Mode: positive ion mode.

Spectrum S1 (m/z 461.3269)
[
119.083:0.030
137.097:0.032 = C9H13O+
373.308:0.071
383.326:0.036
401.372:0.111
417.336:0.310 = C25H46NaO3+ (CO2 lost)
419.348:0.075
426.397:0.057
443.354:0.039
461.322:1.000 = precursor
]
Ion C26H46NaO5+, likely [M+Na]+ of C26H46O5; structure open. Another ion of the same compound would help confirm this. RT = 4.0 min

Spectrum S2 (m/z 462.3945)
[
151.075:0.079 = C9H11O2+
165.093:0.080
166.087:0.089 = C9H12NO2+
203.106:0.093 = C13H15O2+
231.138:0.056 = C15H19O2+
341.020:0.051
399.354:0.042
403.359:0.143 = C27H47O2+ (C2H5NO lost)
427.355:0.173 = C29H47O2+ (H2O + NH3 lost)
444.383:1.000 = C29H50NO2+ (H2O lost)
445.365:0.099 = C29H49O3+ (NH3 lost)
462.393:0.936 = precursor
]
Formula C29H51NO3 ([M+H]+), rings plus double bonds: 5. No structure assigned. RT = 4.0 min

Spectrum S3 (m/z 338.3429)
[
55.057:0.029
57.072:0.033
69.071:0.049 = C5H9+
71.087:0.021 = C5H11+
81.071:0.028 = C6H9+
83.086:0.049 = C6H11+
93.070:0.015 = C7H9+
95.086:0.032 = C7H11+
97.101:0.048 = C7H13+
100.075:0.019 = C5H10NO+
107.085:0.017 = C8H11+
109.101:0.024 = C8H13+
111.081:0.019 = C7H11O+
111.116:0.029 = C8H15+
114.091:0.021 = C6H12NO+
121.101:0.038 = C9H13+
123.116:0.020 = C9H15+
125.096:0.019 = C8H13O+
128.107:0.020 = C7H14NO+
135.116:0.055 = C10H15+
139.111:0.018 = C9H15O+
142.122:0.016 = C8H16NO+
149.132:0.048 = C11H17+
163.147:0.028 = C12H19+
177.163:0.019 = C13H21+
191.179:0.015
198.185:0.016 = C12H24NO+
212.201:0.018 = C13H26NO+
226.217:0.018 = C14H28NO+
240.232:0.019 = C15H30NO+ (C7H14 lost)
254.247:0.020 = C16H32NO+ (C6H12 lost)
268.264:0.019
282.280:0.018
303.305:0.184 = C22H39+ (H2O + NH3 lost)
321.316:0.310 = C22H41O+ (NH3 lost)
338.342:1.000 = precursor
]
C22H43NO, seen as [M+H]+: FA 22:1 amide. (fatty acid amide). RT = 4.4 min

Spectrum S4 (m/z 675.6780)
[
303.305:0.081 = C22H39+
321.316:0.169 = C22H41O+
338.342:1.000 = C22H44NO+
675.677:0.227 = precursor
]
Composition C44H87N2O2+; not identified further. Class: Fatty Acyls. RT = 4.5 min

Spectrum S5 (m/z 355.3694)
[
69.072:0.050
83.087:0.057 = C6H11+
97.102:0.050 = C7H13+
121.102:0.049 = C9H13+
135.117:0.068 = C10H15+
149.133:0.060 = C11H17+
163.148:0.040 = C12H19+
303.306:0.262
321.316:0.414
338.342:1.000 = C22H44NO+ (NH3 lost)
355.369:0.072 = precursor
]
Best ion formula, uncertain: C22H47N2O+. RT = 4.5 min

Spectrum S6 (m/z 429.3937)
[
67.057:0.064
109.101:0.653 = C8H13+
127.111:0.130 = C8H15O+
267.267:0.049 = C18H35O+
393.373:0.475 = C26H49O2+ (2 H2O lost)
411.384:1.000 = C26H51O3+ (H2O lost)
429.392:0.188 = precursor
]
Ion C26H53O4+, likely [M+H]+ of C26H52O4; structure open. RT = 4.5 min

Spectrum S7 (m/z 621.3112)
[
215.144:0.028 = C15H19O+
223.052:0.096 = C11H12O3P+
271.207:0.070 = C19H27O+
279.116:0.096
335.178:0.100
397.060:0.034 = C17H19O7P2+
433.154:0.037 = C19H31O7P2+
453.124:0.153 = C21H27O7P2+
509.186:0.455 = C25H35O7P2+
565.249:0.315 = C29H43O7P2+ (C4H8 lost)
621.311:1.000 = precursor
]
Ion C33H51O7P2+, likely [M+H]+ of C33H50O7P2; structure open. Class: Benzene and substituted derivatives. RT = 4.6 min.
Candidates for C33H50O7P2 [M+H]+, with the chance of each: CC(C)(C)c1ccc(OP2OCC3(CO2)COP(=O)(Oc2ccc(C(C)(C)C)cc2C(C)(C)C)OC3)c(C(C)(C)C)c1: 0.30 | CC(C)(C)c1ccc(OP2(=O)OCC3(CO2)COP(=O)(c2ccc(C(C)(C)C)cc2C(C)(C)C)OC3)c(C(C)(C)C)c1 (in silico): 0.04 | none of these: 0.66

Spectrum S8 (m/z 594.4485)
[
104.108:0.021 = C5H14NO+
184.074:0.114 = C5H15NO4P+
397.384:0.247 = C29H49+
576.442:0.068 = C31H63NO6P+ (H2O lost)
594.452:1.000 = precursor
]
LPC 23:0, C31H64NO7P, [M+H]+; lysophosphatidylcholine by its class-specific fragments. Branching and the place of the chain on the backbone are not determined. RT = 4.7 min

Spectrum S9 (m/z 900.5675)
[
100.112:0.069 = C6H14N+
623.506:1.000
883.527:0.190
900.556:0.395 = precursor
]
phosphatidylinositol; PI 38:6; C47H79O13P; [M+NH4]+. RT = 5.1 min

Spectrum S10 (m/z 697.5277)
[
146.983:0.014
514.461:0.175
582.543:0.024
637.329:0.013
638.453:0.314 = C34H66NNaO6P+ (C3H9N lost)
652.370:0.021
695.323:0.016
697.527:1.000 = precursor
]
[M+Na]+ of SM 32:1;O2, C37H75N2O6P. RT = 5.1 min

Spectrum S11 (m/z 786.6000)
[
184.072:0.213 = C5H15NO4P+
728.524:0.026 = C40H75NO8P+ (C4H10 lost)
768.544:0.016
786.598:1.000 = precursor
]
Lipid: PC 36:2 (C44H84NO8P, [M+H]+). RT = 5.2 min

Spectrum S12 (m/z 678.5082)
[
100.112:0.014 = C6H14N+
125.000:0.012 = C2H6O4P+
184.073:0.304 = C5H15NO4P+
341.303:0.020 = C21H41O3+
559.184:0.013
591.351:0.013
618.195:0.076
661.473:0.028
678.507:1.000 = precursor
]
PC 28:0, C36H72NO8P, [M+H]+; phosphatidylcholine by its class-specific fragments. Only the total of carbons and double bonds is known. RT = 5.2 min

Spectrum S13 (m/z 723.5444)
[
540.475:0.190
664.468:0.277 = C36H68NNaO6P+ (C3H9N lost)
723.543:1.000 = precursor
]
Ion C39H77N2NaO6P+, likely [M+Na]+ of C39H77N2O6P; structure open. Class: Sphingolipids. RT = 5.3 min

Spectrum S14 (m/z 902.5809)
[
339.290:0.046 = C21H39O3+
625.520:1.000
885.550:0.183 = C47H82O13P+ (NH3 lost)
902.579:0.260 = precursor
]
Ion C47H85NO13P+, likely [M+NH4]+ of C47H81O13P; structure open. Class: Glycerophospholipids. RT = 5.3 min

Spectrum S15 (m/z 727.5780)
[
184.073:0.301 = C5H15NO4P+
668.438:0.029
709.565:0.021 = C41H78N2O5P+ (H2O lost)
725.249:0.013
727.578:1.000 = precursor
]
Level 3: SM 36:3;O2 | C41H79N2O6P | [M+H]+. RT = 5.5 min

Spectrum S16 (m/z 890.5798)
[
327.290:0.058 = C20H39O3+
613.521:1.000 = C40H69O4+
873.549:0.178 = C46H82O13P+ (NH3 lost)
890.580:0.211 = precursor
]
Ion C46H85NO13P+, likely [M+NH4]+ of C46H81O13P; structure open. Class: Glycerophospholipids. RT = 5.5 min

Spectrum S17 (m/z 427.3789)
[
81.071:0.055 = C6H9+
100.114:0.079
121.103:0.048
139.113:0.165 = C9H15O+
149.090:0.096
185.117:0.942 = C10H17O3+
203.127:0.087 = C10H19O4+
297.238:0.173
315.251:0.116 = C18H35O4+
315.266:0.150
340.180:0.064
427.378:1.000 = precursor
]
Ion C26H51O4+, likely [M+H]+ of C26H50O4; structure open. Class: Fatty Acyls. RT = 5.5 min.
Candidates for C26H50O4 [M+H]+, with the chance of each: Dioctyl sebacate, CCCCCCCCOC(=O)CCCCCCCCC(=O)OCCCCCCCC: 0.30 | bis (2ethylhexyl) sebacate, CCCCC(CC)COC(=O)CCCCCCCCC(=O)OCC(CC)CCCC: 0.14 | bis(6-methylheptyl) decanedioate, CC(C)CCCCCOC(=O)CCCCCCCCC(=O)OCCCCCC(C)C: 0.04 | none of these: 0.52

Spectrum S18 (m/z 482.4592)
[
133.084:0.103
177.109:0.076
252.259:0.097
252.274:0.071
264.267:0.931 = C18H34N+
282.281:0.270 = C18H36NO+
283.175:0.214
383.337:0.095
422.295:0.067
431.384:0.135
446.432:0.051
464.443:1.000
465.403:0.105
465.424:0.052
482.453:0.089 = precursor
]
ceramide; Cer 18:1;O2/12:0; C30H59NO3; [M+H]+. Double-bond positions are not determined. RT = 5.5 min

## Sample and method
Organism: Rattus norvegicus
Sample: time: 106 week of age; sex: Female; strain: low responder to training (LRT); treatment: 8 weeks exercise training; material: plasma; method: RP LC-QTOF
Title: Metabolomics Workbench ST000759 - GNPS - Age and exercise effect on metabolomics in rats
